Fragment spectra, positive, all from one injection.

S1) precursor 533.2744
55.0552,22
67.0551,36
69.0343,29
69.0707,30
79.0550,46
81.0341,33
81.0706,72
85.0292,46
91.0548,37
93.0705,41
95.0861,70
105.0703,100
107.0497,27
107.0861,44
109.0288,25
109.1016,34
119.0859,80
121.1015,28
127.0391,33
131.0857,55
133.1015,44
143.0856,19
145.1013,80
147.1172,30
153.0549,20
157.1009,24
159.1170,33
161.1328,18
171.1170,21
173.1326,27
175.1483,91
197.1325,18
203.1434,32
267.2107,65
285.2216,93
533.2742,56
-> Ion formula C29H41O9+; adduct and structure open. Energy setting: 27.5.
Fragment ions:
- 533.2742: C29H41O9+ (precursor)
- 285.2216: C20H29O+
- 267.2107: C20H27+
- 203.1434: C14H19O+
- 197.1325: C15H17+
- 175.1483: C13H19+
- 173.1326: C13H17+
- 171.1170: C13H15+
- 161.1328: C12H17+
- 159.1170: C12H15+
- 157.1009: C12H13+
- 153.0549: C8H9O3+
- 147.1172: C11H15+
- 145.1013: C11H13+
- 143.0856: C11H11+
- 133.1015: C10H13+
- 131.0857: C10H11+
- 127.0391: C6H7O3+
- 121.1015: C9H13+
- 119.0859: C9H11+
- 109.1016: C8H13+
- 109.0288: C6H5O2+
- 107.0861: C8H11+
- 107.0497: C7H7O+
- 105.0703: C8H9+
- 95.0861: C7H11+
- 93.0705: C7H9+
- 91.0548: C7H7+
- 85.0292: C4H5O2+
- 81.0706: C6H9+
- 81.0341: C5H5O+
- 79.0550: C6H7+
- 69.0707: C5H9+
- 69.0343: C4H5O+
- 67.0551: C5H7+
- 55.0552: C4H7+

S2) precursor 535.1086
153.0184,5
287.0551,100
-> Ion formula C24H23O14+; adduct and structure open. Energy setting: 27.5.
Fragment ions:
- 287.0551: C15H11O6+
- 153.0184: C7H5O4+

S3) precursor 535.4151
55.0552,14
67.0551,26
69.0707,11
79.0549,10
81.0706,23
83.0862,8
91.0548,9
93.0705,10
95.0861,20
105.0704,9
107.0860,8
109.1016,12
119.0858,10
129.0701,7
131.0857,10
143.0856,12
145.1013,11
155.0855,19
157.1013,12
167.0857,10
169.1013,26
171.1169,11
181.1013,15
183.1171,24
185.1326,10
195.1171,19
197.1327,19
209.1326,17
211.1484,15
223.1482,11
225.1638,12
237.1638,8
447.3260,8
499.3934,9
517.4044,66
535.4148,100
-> Ion formula C36H55O3+; adduct and structure open. Energy setting: 27.5.
Fragment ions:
- 535.4148: C36H55O3+ (precursor)
- 517.4044: C36H53O2+ loss of H2O
- 499.3934: C36H51O+ loss of 2 H2O
- 447.3260: C31H43O2+ loss of C5H12O
- 237.1638: C18H21+
- 225.1638: C17H21+
- 223.1482: C17H19+
- 211.1484: C16H19+
- 209.1326: C16H17+
- 197.1327: C15H17+
- 195.1171: C15H15+
- 185.1326: C14H17+
- 183.1171: C14H15+
- 181.1013: C14H13+
- 171.1169: C13H15+
- 169.1013: C13H13+
- 167.0857: C13H11+
- 157.1013: C12H13+
- 155.0855: C12H11+
- 145.1013: C11H13+
- 143.0856: C11H11+
- 131.0857: C10H11+
- 129.0701: C10H9+
- 119.0858: C9H11+
- 109.1016: C8H13+
- 107.0860: C8H11+
- 105.0704: C8H9+
- 95.0861: C7H11+
- 93.0705: C7H9+
- 91.0548: C7H7+
- 83.0862: C6H11+
- 81.0706: C6H9+
- 79.0549: C6H7+
- 69.0707: C5H9+
- 67.0551: C5H7+
- 55.0552: C4H7+

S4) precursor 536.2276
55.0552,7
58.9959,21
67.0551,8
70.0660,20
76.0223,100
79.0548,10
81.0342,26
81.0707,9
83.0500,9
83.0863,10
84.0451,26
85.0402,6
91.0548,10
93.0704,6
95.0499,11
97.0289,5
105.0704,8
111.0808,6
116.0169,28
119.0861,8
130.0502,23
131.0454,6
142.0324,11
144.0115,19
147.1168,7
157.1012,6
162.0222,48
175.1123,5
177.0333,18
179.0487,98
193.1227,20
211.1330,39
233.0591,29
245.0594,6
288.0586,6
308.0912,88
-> Likely formula C22H37N3O10S ([M+H]+, ion C22H38N3O10S+). Energy setting: 27.5.
Fragment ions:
- 308.0912: C10H18N3O6S+
- 233.0591: C8H13N2O4S+
- 211.1330: C12H19O3+
- 193.1227: C12H17O2+
- 175.1123: C12H15O+
- 162.0222: C5H8NO3S+
- 157.1012: C12H13+
- 147.1168: C11H15+
- 144.0115: C5H6NO2S+
- 142.0324: C6H8NOS+
- 131.0454: C4H7N2O3+
- 130.0502: C5H8NO3+
- 119.0861: C9H11+
- 116.0169: C4H6NOS+
- 111.0808: C7H11O+
- 105.0704: C8H9+
- 97.0289: C5H5O2+
- 95.0499: C6H7O+
- 93.0704: C7H9+
- 91.0548: C7H7+
- 85.0402: C3H5N2O+
- 84.0451: C4H6NO+
- 83.0863: C6H11+
- 83.0500: C5H7O+
- 81.0707: C6H9+
- 81.0342: C5H5O+
- 79.0548: C6H7+
- 76.0223: C2H6NS+
- 70.0660: C4H8N+
- 67.0551: C5H7+
- 58.9959: C2H3S+
- 55.0552: C4H7+

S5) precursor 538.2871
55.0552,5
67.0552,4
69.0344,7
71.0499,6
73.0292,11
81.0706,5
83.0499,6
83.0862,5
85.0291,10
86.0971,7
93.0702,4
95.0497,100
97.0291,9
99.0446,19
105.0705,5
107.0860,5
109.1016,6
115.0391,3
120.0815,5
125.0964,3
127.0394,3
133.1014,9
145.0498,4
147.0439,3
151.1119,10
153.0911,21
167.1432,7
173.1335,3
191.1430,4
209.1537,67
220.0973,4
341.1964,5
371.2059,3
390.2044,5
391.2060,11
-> Likely formula C24H40O12 ([M+NH4]+, ion C24H44NO12+). Energy setting: 27.5.
Fragment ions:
- 341.1964: C18H29O6+
- 209.1537: C13H21O2+
- 167.1432: C11H19O+
- 153.0911: C9H13O2+
- 151.1119: C10H15O+
- 133.1014: C10H13+
- 109.1016: C8H13+
- 107.0860: C8H11+
- 105.0705: C8H9+
- 99.0446: C5H7O2+
- 97.0291: C5H5O2+
- 95.0497: C6H7O+
- 85.0291: C4H5O2+
- 83.0862: C6H11+
- 83.0499: C5H7O+
- 81.0706: C6H9+
- 73.0292: C3H5O2+
- 71.0499: C4H7O+
- 69.0344: C4H5O+
- 55.0552: C4H7+

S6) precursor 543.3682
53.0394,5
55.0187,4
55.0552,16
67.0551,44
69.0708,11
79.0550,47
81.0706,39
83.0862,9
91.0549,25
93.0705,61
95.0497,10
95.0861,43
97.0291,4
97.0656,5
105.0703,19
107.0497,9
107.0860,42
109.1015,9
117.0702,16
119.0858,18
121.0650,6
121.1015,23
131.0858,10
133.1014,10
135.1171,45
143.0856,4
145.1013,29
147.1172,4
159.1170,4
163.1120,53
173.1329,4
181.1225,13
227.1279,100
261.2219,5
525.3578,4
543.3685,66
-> Ion formula C33H51O6+; adduct and structure open. Energy setting: 27.5.
Fragment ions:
- 543.3685: C33H51O6+ (precursor)
- 261.2219: C18H29O+
- 227.1279: C12H19O4+
- 181.1225: C11H17O2+
- 163.1120: C11H15O+
- 159.1170: C12H15+
- 145.1013: C11H13+
- 135.1171: C10H15+
- 133.1014: C10H13+
- 131.0858: C10H11+
- 121.1015: C9H13+
- 121.0650: C8H9O+
- 119.0858: C9H11+
- 117.0702: C9H9+
- 109.1015: C8H13+
- 107.0860: C8H11+
- 107.0497: C7H7O+
- 105.0703: C8H9+
- 97.0656: C6H9O+
- 97.0291: C5H5O2+
- 95.0861: C7H11+
- 95.0497: C6H7O+
- 93.0705: C7H9+
- 91.0549: C7H7+
- 83.0862: C6H11+
- 81.0706: C6H9+
- 79.0550: C6H7+
- 69.0708: C5H9+
- 67.0551: C5H7+
- 55.0552: C4H7+
- 53.0394: C4H5+

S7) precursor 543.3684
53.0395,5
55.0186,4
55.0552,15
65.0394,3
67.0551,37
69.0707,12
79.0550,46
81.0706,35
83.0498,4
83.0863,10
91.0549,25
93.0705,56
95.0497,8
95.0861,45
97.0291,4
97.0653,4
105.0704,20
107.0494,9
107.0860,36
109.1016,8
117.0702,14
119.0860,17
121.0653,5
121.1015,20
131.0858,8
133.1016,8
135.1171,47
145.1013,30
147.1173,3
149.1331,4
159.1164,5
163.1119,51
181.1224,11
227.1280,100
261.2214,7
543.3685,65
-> Ion formula C33H51O6+; adduct and structure open. Energy setting: 27.5.
Fragment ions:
- 543.3685: C33H51O6+ (precursor)
- 261.2214: C18H29O+
- 227.1280: C12H19O4+
- 181.1224: C11H17O2+
- 163.1119: C11H15O+
- 159.1164: C12H15+
- 145.1013: C11H13+
- 135.1171: C10H15+
- 133.1016: C10H13+
- 131.0858: C10H11+
- 121.1015: C9H13+
- 121.0653: C8H9O+
- 119.0860: C9H11+
- 117.0702: C9H9+
- 109.1016: C8H13+
- 107.0860: C8H11+
- 107.0494: C7H7O+
- 105.0704: C8H9+
- 95.0861: C7H11+
- 95.0497: C6H7O+
- 93.0705: C7H9+
- 91.0549: C7H7+
- 83.0863: C6H11+
- 81.0706: C6H9+
- 79.0550: C6H7+
- 69.0707: C5H9+
- 67.0551: C5H7+
- 55.0552: C4H7+
- 53.0395: C4H5+

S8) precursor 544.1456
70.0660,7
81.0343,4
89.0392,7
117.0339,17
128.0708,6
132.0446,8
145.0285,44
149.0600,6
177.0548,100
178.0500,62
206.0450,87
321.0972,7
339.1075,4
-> Likely formula C26H25NO12 ([M+H]+, ion C26H26NO12+). Energy setting: 27.5.
Fragment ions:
- 321.0972: C16H17O7+
- 206.0450: C10H8NO4+
- 178.0500: C9H8NO3+
- 177.0548: C10H9O3+
- 149.0600: C9H9O2+
- 145.0285: C9H5O2+
- 132.0446: C8H6NO+
- 128.0708: C6H10NO2+
- 117.0339: C8H5O+
- 89.0392: C7H5+
- 81.0343: C5H5O+
- 70.0660: C4H8N+

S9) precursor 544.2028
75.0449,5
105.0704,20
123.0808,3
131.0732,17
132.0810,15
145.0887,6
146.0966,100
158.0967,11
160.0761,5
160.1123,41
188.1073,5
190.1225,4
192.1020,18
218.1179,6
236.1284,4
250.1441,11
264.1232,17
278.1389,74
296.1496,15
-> Ion formula probably C24H34NO13+. Energy setting: 27.5.
Fragment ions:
- 296.1496: C15H22NO5+
- 278.1389: C15H20NO4+
- 264.1232: C14H18NO4+
- 250.1441: C14H20NO3+
- 236.1284: C13H18NO3+
- 218.1179: C13H16NO2+
- 192.1020: C11H14NO2+
- 190.1225: C12H16NO+
- 188.1073: C12H14NO+
- 160.1123: C11H14N+
- 160.0761: C10H10NO+
- 158.0967: C11H12N+
- 146.0966: C10H12N+
- 132.0810: C9H10N+
- 131.0732: C9H9N+•
- 105.0704: C8H9+
- 75.0449: C3H7O2+

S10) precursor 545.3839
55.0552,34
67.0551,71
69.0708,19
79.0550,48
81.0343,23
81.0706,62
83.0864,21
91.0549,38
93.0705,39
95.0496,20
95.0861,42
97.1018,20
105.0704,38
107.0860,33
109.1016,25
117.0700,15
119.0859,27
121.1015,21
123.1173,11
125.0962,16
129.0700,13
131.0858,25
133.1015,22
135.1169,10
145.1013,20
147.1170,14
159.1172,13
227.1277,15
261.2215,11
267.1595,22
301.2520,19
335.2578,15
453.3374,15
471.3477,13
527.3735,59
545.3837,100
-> Ion formula C33H53O6+; adduct and structure open. Energy setting: 27.5.
Fragment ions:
- 545.3837: C33H53O6+ (precursor)
- 527.3735: C33H51O5+ loss of H2O
- 471.3477: C30H47O4+ loss of C3H6O2
- 453.3374: C30H45O3+ loss of C3H8O3
- 267.1595: C15H23O4+
- 261.2215: C18H29O+
- 227.1277: C12H19O4+
- 159.1172: C12H15+
- 147.1170: C11H15+
- 145.1013: C11H13+
- 135.1169: C10H15+
- 133.1015: C10H13+
- 131.0858: C10H11+
- 129.0700: C10H9+
- 125.0962: C8H13O+
- 123.1173: C9H15+
- 121.1015: C9H13+
- 119.0859: C9H11+
- 117.0700: C9H9+
- 109.1016: C8H13+
- 107.0860: C8H11+
- 105.0704: C8H9+
- 97.1018: C7H13+
- 95.0861: C7H11+
- 95.0496: C6H7O+
- 93.0705: C7H9+
- 91.0549: C7H7+
- 83.0864: C6H11+
- 81.0706: C6H9+
- 81.0343: C5H5O+
- 79.0550: C6H7+
- 69.0708: C5H9+
- 67.0551: C5H7+
- 55.0552: C4H7+

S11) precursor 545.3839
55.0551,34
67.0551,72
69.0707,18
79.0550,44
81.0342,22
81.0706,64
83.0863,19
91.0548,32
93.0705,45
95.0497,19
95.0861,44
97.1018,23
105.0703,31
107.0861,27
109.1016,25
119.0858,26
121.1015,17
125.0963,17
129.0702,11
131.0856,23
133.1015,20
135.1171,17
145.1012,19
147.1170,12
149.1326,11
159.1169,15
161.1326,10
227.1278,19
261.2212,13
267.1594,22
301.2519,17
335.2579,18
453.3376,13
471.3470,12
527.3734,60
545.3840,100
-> Ion formula C33H53O6+; adduct and structure open. Energy setting: 27.5.
Fragment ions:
- 545.3840: C33H53O6+ (precursor)
- 527.3734: C33H51O5+ loss of H2O
- 471.3470: C30H47O4+ loss of C3H6O2
- 453.3376: C30H45O3+ loss of C3H8O3
- 267.1594: C15H23O4+
- 261.2212: C18H29O+
- 227.1278: C12H19O4+
- 161.1326: C12H17+
- 159.1169: C12H15+
- 149.1326: C11H17+
- 147.1170: C11H15+
- 145.1012: C11H13+
- 135.1171: C10H15+
- 133.1015: C10H13+
- 131.0856: C10H11+
- 129.0702: C10H9+
- 125.0963: C8H13O+
- 121.1015: C9H13+
- 119.0858: C9H11+
- 109.1016: C8H13+
- 107.0861: C8H11+
- 105.0703: C8H9+
- 97.1018: C7H13+
- 95.0861: C7H11+
- 95.0497: C6H7O+
- 93.0705: C7H9+
- 91.0548: C7H7+
- 83.0863: C6H11+
- 81.0706: C6H9+
- 81.0342: C5H5O+
- 79.0550: C6H7+
- 69.0707: C5H9+
- 67.0551: C5H7+
- 55.0551: C4H7+

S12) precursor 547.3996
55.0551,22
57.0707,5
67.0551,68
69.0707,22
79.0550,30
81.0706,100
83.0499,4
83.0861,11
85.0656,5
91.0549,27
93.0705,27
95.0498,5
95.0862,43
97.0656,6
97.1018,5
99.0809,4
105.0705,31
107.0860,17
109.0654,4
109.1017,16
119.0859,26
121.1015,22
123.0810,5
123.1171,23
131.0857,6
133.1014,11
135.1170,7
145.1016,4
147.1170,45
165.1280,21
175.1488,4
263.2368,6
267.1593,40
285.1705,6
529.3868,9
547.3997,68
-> Ion formula C33H55O6+; adduct and structure open. Energy setting: 27.5.
Fragment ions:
- 547.3997: C33H55O6+ (precursor)
- 285.1705: C15H25O5+
- 267.1593: C15H23O4+
- 263.2368: C18H31O+
- 165.1280: C11H17O+
- 147.1170: C11H15+
- 145.1016: C11H13+
- 135.1170: C10H15+
- 133.1014: C10H13+
- 131.0857: C10H11+
- 123.1171: C9H15+
- 123.0810: C8H11O+
- 121.1015: C9H13+
- 119.0859: C9H11+
- 109.1017: C8H13+
- 107.0860: C8H11+
- 105.0705: C8H9+
- 99.0809: C6H11O+
- 97.1018: C7H13+
- 97.0656: C6H9O+
- 95.0862: C7H11+
- 95.0498: C6H7O+
- 93.0705: C7H9+
- 91.0549: C7H7+
- 85.0656: C5H9O+
- 83.0861: C6H11+
- 83.0499: C5H7O+
- 81.0706: C6H9+
- 79.0550: C6H7+
- 69.0707: C5H9+
- 67.0551: C5H7+
- 57.0707: C4H9+
- 55.0551: C4H7+

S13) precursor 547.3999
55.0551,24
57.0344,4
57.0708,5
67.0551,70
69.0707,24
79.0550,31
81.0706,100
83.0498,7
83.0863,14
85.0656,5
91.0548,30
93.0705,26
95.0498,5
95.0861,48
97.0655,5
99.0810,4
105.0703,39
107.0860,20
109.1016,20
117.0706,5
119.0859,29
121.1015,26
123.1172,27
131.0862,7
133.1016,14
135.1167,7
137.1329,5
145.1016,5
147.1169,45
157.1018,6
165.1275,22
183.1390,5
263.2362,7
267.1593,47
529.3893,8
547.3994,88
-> Ion formula C33H55O6+; adduct and structure open. Energy setting: 27.5.
Fragment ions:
- 547.3994: C33H55O6+ (precursor)
- 529.3893: C33H53O5+ loss of H2O
- 267.1593: C15H23O4+
- 183.1390: C11H19O2+
- 165.1275: C11H17O+
- 157.1018: C12H13+
- 147.1169: C11H15+
- 145.1016: C11H13+
- 137.1329: C10H17+
- 135.1167: C10H15+
- 133.1016: C10H13+
- 131.0862: C10H11+
- 123.1172: C9H15+
- 121.1015: C9H13+
- 119.0859: C9H11+
- 117.0706: C9H9+
- 109.1016: C8H13+
- 107.0860: C8H11+
- 105.0703: C8H9+
- 99.0810: C6H11O+
- 97.0655: C6H9O+
- 95.0861: C7H11+
- 95.0498: C6H7O+
- 93.0705: C7H9+
- 91.0548: C7H7+
- 85.0656: C5H9O+
- 83.0863: C6H11+
- 83.0498: C5H7O+
- 81.0706: C6H9+
- 79.0550: C6H7+
- 69.0707: C5H9+
- 67.0551: C5H7+
- 57.0708: C4H9+
- 57.0344: C3H5O+
- 55.0551: C4H7+

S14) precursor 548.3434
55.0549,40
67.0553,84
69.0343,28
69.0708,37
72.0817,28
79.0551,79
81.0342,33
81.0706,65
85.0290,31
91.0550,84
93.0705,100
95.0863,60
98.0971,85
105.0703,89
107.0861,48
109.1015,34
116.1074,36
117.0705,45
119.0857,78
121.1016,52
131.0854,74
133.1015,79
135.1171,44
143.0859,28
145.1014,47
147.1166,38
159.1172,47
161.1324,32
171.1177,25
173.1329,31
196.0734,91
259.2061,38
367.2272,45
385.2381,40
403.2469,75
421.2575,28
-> Ion formula C27H50NO10+; adduct and structure open. Energy setting: 27.5.
Fragment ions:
- 385.2381: C24H33O4+
- 259.2061: C18H27O+
- 196.0734: C10H12O4+•
- 173.1329: C13H17+
- 171.1177: C13H15+
- 161.1324: C12H17+
- 159.1172: C12H15+
- 147.1166: C11H15+
- 145.1014: C11H13+
- 143.0859: C11H11+
- 135.1171: C10H15+
- 133.1015: C10H13+
- 131.0854: C10H11+
- 121.1016: C9H13+
- 119.0857: C9H11+
- 117.0705: C9H9+
- 109.1015: C8H13+
- 107.0861: C8H11+
- 105.0703: C8H9+
- 95.0863: C7H11+
- 93.0705: C7H9+
- 91.0550: C7H7+
- 85.0290: C4H5O2+
- 81.0706: C6H9+
- 81.0342: C5H5O+
- 79.0551: C6H7+
- 69.0708: C5H9+
- 69.0343: C4H5O+
- 67.0553: C5H7+
- 55.0549: C4H7+

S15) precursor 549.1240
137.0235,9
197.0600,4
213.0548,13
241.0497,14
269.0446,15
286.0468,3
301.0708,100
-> Likely formula C25H24O14 ([M+H]+, ion C25H25O14+). Energy setting: 27.5.
Fragment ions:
- 301.0708: C16H13O6+
- 269.0446: C15H9O5+
- 241.0497: C14H9O4+
- 213.0548: C13H9O3+
- 137.0235: C7H5O3+

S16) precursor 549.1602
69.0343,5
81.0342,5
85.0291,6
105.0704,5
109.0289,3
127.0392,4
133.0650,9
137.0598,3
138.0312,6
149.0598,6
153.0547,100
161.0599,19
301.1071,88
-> Likely formula C26H28O13 ([M+H]+, ion C26H29O13+). Energy setting: 27.5.
Fragment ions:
- 301.1071: C17H17O5+
- 161.0599: C10H9O2+
- 153.0547: C8H9O3+
- 149.0598: C9H9O2+
- 133.0650: C9H9O+
- 105.0704: C8H9+
- 85.0291: C4H5O2+
- 81.0342: C5H5O+
- 69.0343: C4H5O+

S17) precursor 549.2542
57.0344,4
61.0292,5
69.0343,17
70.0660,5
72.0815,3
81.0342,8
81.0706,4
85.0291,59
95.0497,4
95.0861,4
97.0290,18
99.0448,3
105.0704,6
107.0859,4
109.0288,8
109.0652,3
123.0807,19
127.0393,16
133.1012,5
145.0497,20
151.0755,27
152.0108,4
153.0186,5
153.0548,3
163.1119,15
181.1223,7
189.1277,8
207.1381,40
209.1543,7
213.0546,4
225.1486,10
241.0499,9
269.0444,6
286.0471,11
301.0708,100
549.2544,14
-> Ion formula C25H41O13+; adduct and structure open. Energy setting: 27.5.
Fragment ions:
- 549.2544: C25H41O13+ (precursor)
- 301.0708: C16H13O6+
- 286.0471: C15H10O6+•
- 269.0444: C15H9O5+
- 241.0499: C14H9O4+
- 225.1486: C13H21O3+
- 209.1543: C13H21O2+
- 207.1381: C13H19O2+
- 189.1277: C13H17O+
- 181.1223: C11H17O2+
- 163.1119: C11H15O+
- 153.0186: C7H5O4+
- 151.0755: C9H11O2+
- 145.0497: C6H9O4+
- 133.1012: C10H13+
- 127.0393: C6H7O3+
- 123.0807: C8H11O+
- 109.0288: C6H5O2+
- 105.0704: C8H9+
- 97.0290: C5H5O2+
- 85.0291: C4H5O2+
- 81.0342: C5H5O+
- 69.0343: C4H5O+
- 61.0292: C2H5O2+
- 57.0344: C3H5O+

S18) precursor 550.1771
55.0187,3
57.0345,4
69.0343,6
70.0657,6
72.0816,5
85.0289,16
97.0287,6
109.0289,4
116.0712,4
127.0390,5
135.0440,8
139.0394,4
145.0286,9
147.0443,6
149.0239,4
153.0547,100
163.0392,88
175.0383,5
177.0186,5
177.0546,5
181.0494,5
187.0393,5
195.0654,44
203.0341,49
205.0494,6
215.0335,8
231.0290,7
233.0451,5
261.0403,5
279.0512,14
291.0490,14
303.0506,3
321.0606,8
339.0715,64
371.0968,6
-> Likely formula C22H28O15 ([M+NH4]+, ion C22H32NO15+). Energy setting: 27.5.
Fragment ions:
- 339.0715: C15H15O9+
- 279.0512: C13H11O7+
- 261.0403: C13H9O6+
- 233.0451: C12H9O5+
- 231.0290: C12H7O5+
- 215.0335: C12H7O4+
- 205.0494: C11H9O4+
- 203.0341: C11H7O4+
- 195.0654: C10H11O4+
- 187.0393: C11H7O3+
- 181.0494: C9H9O4+
- 177.0546: C10H9O3+
- 177.0186: C9H5O4+
- 163.0392: C9H7O3+
- 153.0547: C8H9O3+
- 147.0443: C9H7O2+
- 145.0286: C9H5O2+
- 135.0440: C8H7O2+
- 127.0390: C6H7O3+
- 97.0287: C5H5O2+
- 85.0289: C4H5O2+
- 69.0343: C4H5O+

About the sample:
Species named by the depositors: Pterocarpus macrocarpus
Acquired on: Q Exactive
Data set: Reference metabolome of Pterocarpus macrocarpus, several tissues, redundant spectra removed
